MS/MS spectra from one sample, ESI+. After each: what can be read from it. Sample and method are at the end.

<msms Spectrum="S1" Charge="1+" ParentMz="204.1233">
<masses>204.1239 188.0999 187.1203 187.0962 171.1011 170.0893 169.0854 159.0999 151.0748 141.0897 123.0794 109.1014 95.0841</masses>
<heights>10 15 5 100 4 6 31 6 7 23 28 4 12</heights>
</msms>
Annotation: Composition C9H18NO4+; not identified further. Estimated probability 1.00. RT 2.5 min.
Annotated peaks: 204.1239: precursor; 187.0962: C9H15O4+ (loss of NH3); 169.0854: C9H13O3+ (loss of H2O + NH3); 159.0999: C8H15O3+ (loss of CH3NO); 151.0748: C9H11O2+ (loss of 2 H2O + NH3); 141.0897: C8H13O2+ (loss of CH5NO2); 123.0794: C8H11O+ (loss of CH7NO3); 109.1014: C8H13+ (loss of CH5NO4)

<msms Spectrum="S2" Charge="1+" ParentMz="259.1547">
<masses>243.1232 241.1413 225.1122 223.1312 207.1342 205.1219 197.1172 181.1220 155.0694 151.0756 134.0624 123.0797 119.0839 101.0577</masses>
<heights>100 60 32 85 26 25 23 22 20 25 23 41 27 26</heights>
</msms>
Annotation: Tentative composition C13H23O5+. Estimated probability 0.57. RT 2.5 min.
Annotated peaks: 243.1232: C12H19O5+ (loss of CH4); 241.1413: C13H21O4+ (loss of H2O); 225.1122: C12H17O4+ (loss of CH6O); 223.1312: C13H19O3+ (loss of 2 H2O); 205.1219: C13H17O2+ (loss of 3 H2O); 197.1172: C11H17O3+ (loss of C2H6O2); 181.1220: C11H17O2+ (loss of C2H6O3); 155.0694: C8H11O3+; 123.0797: C8H11O+
Possible structures for C13H22O5 [M+H]+ (probability): 7,9-dihydroxy-3-methyl-8-oxo-dodecan-4-olide, CCCC(O)C(=O)C(O)CCC1OC(=O)CC1C, p=10%; none of these, p=90%

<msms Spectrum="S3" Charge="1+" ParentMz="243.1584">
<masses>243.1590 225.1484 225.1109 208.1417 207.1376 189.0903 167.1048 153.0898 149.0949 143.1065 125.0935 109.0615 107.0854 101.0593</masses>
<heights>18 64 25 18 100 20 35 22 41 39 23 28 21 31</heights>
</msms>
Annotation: Ion C13H23O4+, likely [M+H]+ of C13H22O4; structure open. Estimated probability 0.92. RT 2.5 min.
Annotated peaks: 243.1590: precursor; 225.1484: C13H21O3+ (loss of H2O); 207.1376: C13H19O2+ (loss of 2 H2O); 153.0898: C9H13O2+ (loss of C4H10O2); 149.0949: C10H13O+ (loss of C3H10O3); 143.1065: C8H15O2+; 107.0854: C8H11+; 101.0593: C5H9O2+

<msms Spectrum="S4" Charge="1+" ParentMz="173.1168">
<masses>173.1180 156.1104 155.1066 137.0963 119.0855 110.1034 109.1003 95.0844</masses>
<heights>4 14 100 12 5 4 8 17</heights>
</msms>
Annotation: Ion C9H17O3+, likely [M+H]+ of C9H16O3; structure open. Estimated probability 0.97. RT 3.8 min.
Annotated peaks: 173.1180: precursor; 155.1066: C9H15O2+ (loss of H2O); 137.0963: C9H13O+ (loss of 2 H2O); 119.0855: C9H11+ (loss of 3 H2O); 109.1003: C8H13+ (loss of CH2O2 + H2O); 95.0844: C7H11+ (loss of C2H6O3)
Possible structures for C9H16O3 [M+H]+ (probability): 4-oxononanoic acid, CCCCCC(=O)CCC(=O)O, p=20%; 6-(2-hydroxybutyl)oxan-2-one, CCC(O)CC1CCCC(=O)O1, p=6%; none of these, p=74%

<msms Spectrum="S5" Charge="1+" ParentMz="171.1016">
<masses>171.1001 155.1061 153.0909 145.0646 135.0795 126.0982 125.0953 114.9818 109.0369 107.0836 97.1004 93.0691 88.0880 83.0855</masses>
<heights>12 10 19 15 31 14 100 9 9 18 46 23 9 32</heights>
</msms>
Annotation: Composition C9H15O3+; not identified further. Estimated probability 1.00. RT 3.2 min.
Annotated peaks: 171.1001: precursor; 153.0909: C9H13O2+ (loss of H2O); 135.0795: C9H11O+ (loss of 2 H2O); 125.0953: C8H13O+ (loss of CH2O2); 97.1004: C7H13+ (loss of C2H2O3); 93.0691: C7H9+ (loss of C2H6O3); 83.0855: C6H11+ (loss of C3H4O3)

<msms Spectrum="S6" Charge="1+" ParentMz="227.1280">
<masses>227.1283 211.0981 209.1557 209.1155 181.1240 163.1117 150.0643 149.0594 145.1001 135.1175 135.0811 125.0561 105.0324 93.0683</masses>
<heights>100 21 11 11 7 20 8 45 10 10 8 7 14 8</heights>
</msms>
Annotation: Composition C12H19O4+; not identified further. Estimated probability 0.98. RT 3.8 min.
Annotated peaks: 227.1283: precursor; 209.1155: C12H17O3+ (loss of H2O); 163.1117: C11H15O+ (loss of CH2O2 + H2O); 149.0594: C9H9O2+ (loss of C3H10O2); 145.1001: C11H13+ (loss of CH6O4); 105.0324: C7H5O+

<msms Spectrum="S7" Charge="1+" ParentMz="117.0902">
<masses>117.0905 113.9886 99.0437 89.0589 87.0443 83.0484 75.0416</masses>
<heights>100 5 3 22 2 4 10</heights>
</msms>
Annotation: Ion C6H13O2+, likely [M+H]+ of C6H12O2; structure open. Class: Fatty Acyls. Estimated probability 0.96. RT 3.5 min.
Annotated peaks: 117.0905: precursor; 89.0589: C4H9O2+ (loss of C2H4); 87.0443: C4H7O2+ (loss of C2H6); 83.0484: C5H7O+ (loss of CH6O)
Possible structures for C6H12O2 [M+H]+ (probability): hexanoate, CCCCCC(=O)O, p=37%; 4-Methylvaleric acid, CC(C)CCC(=O)O, p=7%; 2-Methylvaleric Acid, CCCC(C)C(=O)O, p=4%; 2,2-dimethylbutyric acid, CCC(C)(C)C(=O)O, p=3%; 2-ethylbutyric acid, CCC(CC)C(=O)O, p=3%; none of these, p=46%

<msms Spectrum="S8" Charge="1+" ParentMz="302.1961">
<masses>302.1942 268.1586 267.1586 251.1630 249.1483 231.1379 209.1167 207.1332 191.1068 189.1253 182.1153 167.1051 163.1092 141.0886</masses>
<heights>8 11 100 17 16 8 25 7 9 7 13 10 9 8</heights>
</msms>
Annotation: Ion C15H28NO5+, likely [M+NH4]+ of C15H24O5; structure open. Estimated probability 0.94. RT 3.2 min.
Annotated peaks: 267.1586: C15H23O4+ (loss of H2O + NH3); 249.1483: C15H21O3+ (loss of 2 H2O + NH3); 231.1379: C15H19O2+ (loss of H9NO3); 209.1167: C12H17O3+ (loss of C3H11NO2); 191.1068: C12H15O2+; 167.1051: C10H15O2+

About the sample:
Source: Homo sapiens
Acquired on: maXis
Study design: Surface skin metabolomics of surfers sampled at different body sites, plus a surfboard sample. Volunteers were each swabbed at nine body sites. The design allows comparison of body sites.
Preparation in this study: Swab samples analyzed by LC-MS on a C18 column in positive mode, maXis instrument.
This injection: method: C18 column, positive mode, maXis; material: skin swab, head
Project: Surferbiome London
Tags: surferbiome, american gut
MassIVE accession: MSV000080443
